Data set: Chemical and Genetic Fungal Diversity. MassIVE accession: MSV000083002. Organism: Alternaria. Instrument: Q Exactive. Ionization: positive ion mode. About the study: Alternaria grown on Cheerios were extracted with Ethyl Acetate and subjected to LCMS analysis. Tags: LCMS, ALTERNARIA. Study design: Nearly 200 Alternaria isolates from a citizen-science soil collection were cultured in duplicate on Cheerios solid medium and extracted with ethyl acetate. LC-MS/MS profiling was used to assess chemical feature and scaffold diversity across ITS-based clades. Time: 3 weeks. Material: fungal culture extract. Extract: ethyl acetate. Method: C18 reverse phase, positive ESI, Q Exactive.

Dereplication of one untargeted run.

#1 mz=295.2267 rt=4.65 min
major (>15%): m/z 67.054 [C5H7+]	71.086 [C5H11+]	81.070 [C6H9+]	83.086 [C6H11+]	93.070 [C7H9+]	95.086 [C7H11+]	97.101 [C7H13+ loss of C11H18O3]	99.080 [C6H11O+ loss of C12H20O2]	107.086 [C8H11+ loss of C10H20O3]	109.101 [C8H13+ loss of C10H18O3]	121.101	125.096 [C8H13O+ loss of C10H18O2]	133.101 [C10H13+ loss of C8H18O3]	135.117 [C10H15+ loss of C8H16O3]	151.112 [C10H15O+ loss of C8H16O2]	161.132 [C12H17+ loss of C6H14O3]	277.216 [C18H29O2+ loss of H2O]	295.228 [precursor]
Identity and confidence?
Composition C18H31O3+; not identified further.

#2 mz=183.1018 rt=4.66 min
major (>15%): m/z 123.044 [C7H7O2+ loss of C3H8O]	141.055 [C7H9O3+ loss of C3H6]	165.091 [C10H13O2+ loss of H2O]	183.102 [precursor]
minor (<15%): m/z 142.058
What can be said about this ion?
Level 3: related to the [M+H]+ ion of 2-Methyl-5-(prop-1-en-2-yl)cyclohex-3-enone, C=C(C)C1C=CC(C)C(=O)C1, with +O2 (+31.9898 Da). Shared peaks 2, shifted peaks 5. Ion C10H15O3+, neutral C10H14O3. Likely change: two more oxygens. The scaffold is a hypothesis.

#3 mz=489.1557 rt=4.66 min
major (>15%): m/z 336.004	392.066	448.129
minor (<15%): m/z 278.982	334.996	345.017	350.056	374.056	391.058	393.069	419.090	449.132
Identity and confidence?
Unknown.

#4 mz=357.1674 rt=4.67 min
major (>15%): m/z 177.052 [C8H10NaO3+ loss of C11H16O2]	203.104 [C11H16NaO2+ loss of C8H10O3]	357.167 [precursor]
minor (<15%): m/z 58.065	81.070 [C6H9+]	95.049 [C6H7O+]	95.086	132.081	145.101 [C11H13+]	154.086	168.102	178.056	185.132 [C14H17+ loss of C5H9NaO5]	188.071	190.063 [C11H10O3+•]	204.108	301.154	339.196
What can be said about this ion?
C19H26NaO5+; most likely C19H26O5 as [M+Na]+. No structure assigned.

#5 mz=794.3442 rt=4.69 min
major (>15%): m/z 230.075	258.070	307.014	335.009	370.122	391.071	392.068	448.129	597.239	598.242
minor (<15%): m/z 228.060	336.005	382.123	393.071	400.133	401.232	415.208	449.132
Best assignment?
Not annotated.

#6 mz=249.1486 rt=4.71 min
major (>15%): m/z 145.065 [C10H9O+ loss of C5H12O2]	203.143 [C14H19O+ loss of CH2O2]	231.138 [C15H19O2+ loss of H2O]	249.148 [precursor]
minor (<15%): m/z 85.028 [C4H5O2+ loss of C11H16O]	95.049 [C6H7O+ loss of C9H14O2]	95.086 [C7H11+ loss of C8H10O3]	107.086 [C8H11+ loss of C7H10O3]	109.101 [C8H13+ loss of C7H8O3]	119.086	123.044 [C7H7O2+ loss of C8H14O]	141.055	147.080 [C10H11O+ loss of C5H10O2]	175.075 [C11H11O2+ loss of C4H10O]	185.133 [C14H17+ loss of CH2O2 + H2O]	201.128 [C14H17O+ loss of CH4O2]	204.147	213.128 [C15H17O+ loss of 2 H2O]
Which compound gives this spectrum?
Composition C15H21O3+; not identified further.

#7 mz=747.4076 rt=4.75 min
major (>15%): m/z 245.151 [C14H22NaO2+]	385.198 [C21H30NaO5+]
minor (<15%): m/z 163.037	386.202	413.194
Which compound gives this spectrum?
Composition C42H60NaO10+; not identified further. Likely class: Naphthopyrans.

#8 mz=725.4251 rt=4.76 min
major (>15%): m/z 223.169 [C14H23O2+]	327.195 [C21H27O3+]	345.206 [C21H29O4+]	363.217 [C21H31O5+]
minor (<15%): m/z 95.086	107.086	123.044 [C7H7O2+]	141.055	201.091 [C13H13O2+]	205.159 [C14H21O+]	219.102 [C13H15O3+]	221.117 [C13H17O3+]	247.133	299.200 [C20H27O2+]	309.185 [C21H25O2+]	364.220	392.067	448.129
Identity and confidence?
Composition C42H61O10+; not identified further.

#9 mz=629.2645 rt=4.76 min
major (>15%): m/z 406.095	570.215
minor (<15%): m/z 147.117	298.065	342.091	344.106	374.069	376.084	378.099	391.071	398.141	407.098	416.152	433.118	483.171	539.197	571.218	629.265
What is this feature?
No annotation.

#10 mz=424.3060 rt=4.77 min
major (>15%): m/z 95.049 [C6H7O+]	121.101	123.044 [C7H7O2+]	155.070 [C8H11O3+]	187.148 [C14H19+]	189.164 [C14H21+]	311.201 [C21H27O2+ loss of C3H15NO3]	343.227 [C22H31O3+ loss of C2H11NO2]	361.237 [C22H33O4+ loss of C2H9NO]	362.241	379.248 [C22H35O5+ loss of C2H7N]
minor (<15%): m/z 109.101 [C8H13+]	145.101 [C11H13+]	147.117 [C11H15+]	235.132 [C14H19O3+ loss of C10H23NO2]	293.190 [C21H25O+ loss of C3H17NO4]	344.230	407.257
Annotation?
C24H42NO5+; most likely C24H38O5 as [M+NH4]+. No structure assigned. Likely class: Prenol lipids.

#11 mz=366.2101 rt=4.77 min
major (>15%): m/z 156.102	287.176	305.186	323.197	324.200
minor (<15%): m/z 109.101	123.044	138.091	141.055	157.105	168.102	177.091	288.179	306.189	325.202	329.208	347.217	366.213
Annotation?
No annotation.

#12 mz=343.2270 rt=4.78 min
major (>15%): m/z 95.049 [C6H7O+]	109.101 [C8H13+]	119.086 [C9H11+]	123.044 [C7H7O2+]	145.101 [C11H13+ loss of C11H18O3]	147.117 [C11H15+ loss of C11H16O3]	155.070 [C8H11O3+ loss of C14H20]	187.148 [C14H19+ loss of C8H12O3]	189.164 [C14H21+ loss of C8H10O3]	293.190 [C21H25O+ loss of CH6O2]	311.200 [C21H27O2+ loss of CH4O]	343.227 [precursor]
minor (<15%): m/z 67.054 [C5H7+]	125.060 [C7H9O2+]	133.101 [C10H13+]	201.164 [C15H21+ loss of C7H10O3]	283.205 [C20H27O+ loss of C2H4O2]	325.215 [C22H29O2+ loss of H2O]
Annotation?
Composition C22H31O3+; not identified further. Possibly formed in the source.

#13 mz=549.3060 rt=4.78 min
major (>15%): m/z 67.054 [C5H7+]	85.065 [C5H9O+]	95.049 [C6H7O+]	95.086 [C7H11+]	113.060 [C6H9O2+]	123.080 [C8H11O+]	187.148 [C14H19+]	267.174 [C19H23O+]	295.170 [C20H23O2+]	295.206 [C21H27O+]	297.221 [C21H29O+]	351.232 [C24H31O2+ loss of C6H14O7]	391.263 [C27H35O2+ loss of C3H10O7]	409.273 [C27H37O3+ loss of C3H8O6]	427.284 [C27H39O4+ loss of C3H6O5]	473.253 [C27H37O7+ loss of C3H8O2]	531.295 [C30H43O8+ loss of H2O]	549.306 [precursor]
What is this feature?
Composition C30H45O9+; not identified further. Likely class: Steroids and steroid derivatives.

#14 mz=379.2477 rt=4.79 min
major (>15%): m/z 95.049 [C6H7O+]	109.101 [C8H13+]	119.086 [C9H11+]	121.101	123.044 [C7H7O2+]	125.060 [C7H9O2+]	133.101 [C10H13+]	145.101 [C11H13+]	147.117 [C11H15+]	155.070 [C8H11O3+]	187.148 [C14H19+ loss of C8H16O5]	189.164 [C14H21+ loss of C8H14O5]	225.128	235.133 [C14H19O3+ loss of C8H16O2]	293.190 [C21H25O+ loss of CH10O4]	311.201 [C21H27O2+ loss of CH8O3]	343.227 [C22H31O3+ loss of 2 H2O]	361.237 [C22H33O4+ loss of H2O]
Annotation?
Composition C22H35O5+; not identified further. Likely class: Prenol lipids.

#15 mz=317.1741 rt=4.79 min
major (>15%): m/z 95.049 [C6H7O+]	123.044 [C7H7O2+ loss of C12H18O2]	145.101 [C11H13+ loss of C8H12O4]	155.070 [C8H11O3+ loss of C11H14O]	161.096 [C11H13O+ loss of C8H12O3]	163.112 [C11H15O+ loss of C8H10O3]	175.112 [C12H15O+ loss of C7H10O3]	239.143 [C17H19O+ loss of C2H6O3]	257.154 [C17H21O2+ loss of C2H4O2]	267.138 [C18H19O2+ loss of CH6O2]	272.081	285.148 [C18H21O3+ loss of CH4O]	299.164 [C19H23O3+ loss of H2O]	317.175 [precursor]
minor (<15%): m/z 164.115	221.133 [C17H17+ loss of C2H8O4]	225.127 [C16H17O+ loss of C3H8O3]	249.127 [C18H17O+ loss of CH8O3]
Best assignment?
Composition C19H25O4+; not identified further.

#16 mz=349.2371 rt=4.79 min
major (>15%): m/z 81.070 [C6H9+]	85.065 [C5H9O+]	95.049 [C6H7O+]	95.086 [C7H11+]	109.101 [C8H13+]	123.044 [C7H7O2+]	141.055 [C7H9O3+]	203.107 [C13H15O2+ loss of C8H18O2]	209.190 [C14H25O+ loss of C7H8O3]	221.117 [C13H17O3+ loss of C8H16O]	313.216 [C21H29O2+ loss of 2 H2O]	331.226 [C21H31O3+ loss of H2O]	349.237 [precursor]
minor (<15%): m/z 99.080 [C6H11O+]	121.101	135.117 [C10H15+]	185.096 [C13H13O+ loss of C8H20O3]	251.164 [C15H23O3+ loss of C6H10O]
What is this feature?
Composition C21H33O4+; not identified further. Likely class: Prenol lipids.

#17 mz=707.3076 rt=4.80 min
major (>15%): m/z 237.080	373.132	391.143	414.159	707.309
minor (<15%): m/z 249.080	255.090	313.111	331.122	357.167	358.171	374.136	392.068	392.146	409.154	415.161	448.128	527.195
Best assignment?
Unknown.

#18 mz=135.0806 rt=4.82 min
major (>15%): m/z 107.086 [C8H11+ loss of CO]	135.081 [precursor]
minor (<15%): m/z 79.054 [C6H7+ loss of C3H4O]	91.054 [C7H7+ loss of C2H4O]	105.070 [C8H9+ loss of CH2O]	107.049 [C7H7O+ loss of C2H4]	108.089	109.065 [C7H9O+ loss of C2H2]	123.044	125.060
Annotation?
Composition C9H11O+; not identified further. Likely class: Benzene and substituted derivatives.

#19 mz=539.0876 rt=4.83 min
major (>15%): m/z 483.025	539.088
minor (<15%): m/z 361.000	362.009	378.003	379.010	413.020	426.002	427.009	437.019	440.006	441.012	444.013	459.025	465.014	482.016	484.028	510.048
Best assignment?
No annotation.

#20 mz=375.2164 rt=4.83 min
major (>15%): m/z 85.028 [C4H5O2+]	95.049 [C6H7O+]	107.086 [C8H11+]	123.044 [C7H7O2+]	145.101 [C11H13+]	147.117 [C11H15+]	185.133 [C14H17+ loss of C8H14O5]	187.148 [C14H19+ loss of C8H12O5]	201.091 [C13H13O2+ loss of C9H18O3]	201.128 [C14H17O+ loss of C8H14O4]	203.143 [C14H19O+ loss of C8H12O4]	229.123 [C15H17O2+ loss of C7H14O3]	279.174 [C20H23O+ loss of C2H8O4]	297.184 [C20H25O2+ loss of C2H6O3]	307.169 [C21H23O2+ loss of CH8O3]	325.180 [C21H25O3+ loss of CH6O2]	357.207 [C22H29O4+ loss of H2O]	375.218 [precursor]
Annotation?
Composition C22H31O5+; not identified further. Likely class: Prenol lipids.

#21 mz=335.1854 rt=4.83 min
major (>15%): m/z 95.049 [C6H7O+]	121.101	123.044 [C7H7O2+]	155.070 [C8H11O3+ loss of C11H16O2]	161.096 [C11H13O+ loss of C8H14O4]	163.112 [C11H15O+ loss of C8H12O4]	179.107 [C11H15O2+ loss of C8H12O3]	181.122 [C11H17O2+ loss of C8H10O3]	225.127 [C16H17O+ loss of C3H10O4]	239.143 [C17H19O+ loss of C2H8O4]	249.127 [C18H17O+ loss of CH10O4]	257.154 [C17H21O2+ loss of C2H6O3]	267.138 [C18H19O2+ loss of CH8O3]	285.148 [C18H21O3+ loss of CH6O2]	299.164 [C19H23O3+ loss of 2 H2O]	303.159 [C18H23O4+ loss of CH4O]	317.175 [C19H25O4+ loss of H2O]	335.185 [precursor]
Best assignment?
Composition C19H27O5+; not identified further.

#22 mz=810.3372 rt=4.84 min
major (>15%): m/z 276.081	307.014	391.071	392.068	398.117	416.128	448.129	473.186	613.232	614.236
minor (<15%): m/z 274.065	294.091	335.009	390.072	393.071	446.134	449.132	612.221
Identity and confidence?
No annotation.

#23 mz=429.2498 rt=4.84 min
major (>15%): m/z 72.081 [C4H10N+]	256.181 [C16H22N3+ loss of C7H11NO4]	312.171 [C18H22N3O2+ loss of C5H11NO2]	429.251 [precursor]
minor (<15%): m/z 86.096 [C5H12N+]	129.102 [C6H13N2O+]	132.081 [C9H10N+]	185.165 [C10H21N2O+]	188.071 [C11H10NO2+]	189.102 [C11H13N2O+]	213.160 [C11H21N2O2+]	217.097 [C12H13N2O2+]	252.171 [C13H22N3O2+ loss of C10H11NO2]	293.211	313.174	316.165 [C17H22N3O3+ loss of C6H11NO]	330.181 [C18H24N3O3+ loss of C5H9NO]	372.228 [C21H30N3O3+ loss of C2H3NO]
What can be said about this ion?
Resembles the [M+H]+ spectrum of Tentoxin (CC(C)CC1NC(=O)C(C)N(C)C(=O)CNC(=O)C(=Cc2ccccc2)N(C)C1=O, m/z 415.2340); the precursor differs by +CH2. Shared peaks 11, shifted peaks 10. Likely C23H32N4O4, observed as [M+H]+. Treat the relationship as a lead only.

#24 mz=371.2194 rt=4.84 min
major (>15%): m/z 163.037 [C7H8NaO3+]	371.220 [precursor]
minor (<15%): m/z 57.070 [C4H9+]	71.086 [C5H11+]	72.081	81.070 [C6H9+]	95.086 [C7H11+]	101.060 [C5H9O2+]	107.085 [C8H11+]	109.101 [C8H13+]	111.044 [C6H7O2+]	123.044 [C7H7O2+]	129.055 [C6H9O3+]	147.065 [C6H11O4+]	168.102	205.159 [C14H21O+ loss of C7H11NaO3]	231.172 [C14H24NaO+ loss of C7H8O3]	331.037
What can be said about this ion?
C21H32NaO4+; most likely C21H32O4 as [M+Na]+. No structure assigned.

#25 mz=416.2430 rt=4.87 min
major (>15%): m/z 58.065 [C3H8N+]	84.044 [C4H6NO+]	102.055 [C4H8NO2+]	134.096 [C9H12N+]	143.082	152.034 [C7H6NO3+]	173.132 [C13H17+]	188.055 [C7H10NO5+]	201.164 [C15H21+]	210.113 [C11H16NO3+]	229.195 [C17H25+ loss of C7H9NO5]	238.154	304.166	312.171	370.238 [C23H32NO3+ loss of CH2O2]	380.222 [C24H30NO3+ loss of 2 H2O]	398.233 [C24H32NO4+ loss of H2O]	416.244 [precursor]
Which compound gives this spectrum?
C24H34NO5+; most likely C24H33NO5 as [M+H]+. No structure assigned.

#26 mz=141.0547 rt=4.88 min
major (>15%): m/z 95.049 [C6H7O+ loss of CH2O2]	141.055 [precursor]
minor (<15%): m/z 55.018 [C3H3O+ loss of C4H6O2]	67.054 [C5H7+ loss of C2H2O3]	71.049 [C4H7O+ loss of C3H2O2]	74.060	81.070	95.086	96.044	97.029 [C5H5O2+ loss of C2H4O]	97.065 [C6H9O+ loss of CO2]	100.039	115.039 [C5H7O3+ loss of C2H2]	123.044 [C7H7O2+ loss of H2O]	124.039	124.048	125.024 [C6H5O3+ loss of CH4]
Best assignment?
C7H9O3+; most likely C7H8O3 as [M+H]+. No structure assigned.

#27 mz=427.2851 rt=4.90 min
major (>15%): m/z 85.065 [C5H9O+]	95.086 [C7H11+]	109.101 [C8H13+]	113.060 [C6H9O2+]	143.086 [C11H11+]	145.101 [C11H13+]	187.148 [C14H19+]	227.141	249.164 [C19H21+ loss of C8H18O4]	267.174 [C19H23O+ loss of C8H16O3]	285.185 [C19H25O2+ loss of C8H14O2]	287.162	343.190 [C21H27O4+ loss of C6H12]	367.188	391.262 [C27H35O2+ loss of 2 H2O]	409.273 [C27H37O3+ loss of H2O]	410.276	427.281 [precursor]
Annotation?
Composition C27H39O4+; not identified further. Likely class: Steroids and steroid derivatives.

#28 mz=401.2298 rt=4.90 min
major (>15%): m/z 247.167 [C14H24NaO2+ loss of C8H10O3]	401.231 [precursor]
minor (<15%): m/z 147.044	177.052 [C8H10NaO3+]	194.118	201.164	248.170	324.160	342.170
Identity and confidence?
C22H34NaO5+; most likely C22H34O5 as [M+Na]+. No structure assigned. Likely class: Prenol lipids.
Chance of each structure for C22H34O5 [M+Na]+: Tricycloalternarene 7b, COC1CCC2=C(CC3C(C(C)CCC(O)C(C)(C)O)=CCC3(C)O2)C1=O 0.09; Tricycloalternarene 7a, COC1CCC(=O)C2=C1OC1(C)CC=C(C(C)CCC(O)C(C)(C)O)C1C2 0.07; something else 0.84

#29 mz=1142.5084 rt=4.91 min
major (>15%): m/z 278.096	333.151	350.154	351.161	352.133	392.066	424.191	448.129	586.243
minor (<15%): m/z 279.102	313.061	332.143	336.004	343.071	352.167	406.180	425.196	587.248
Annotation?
Not annotated.
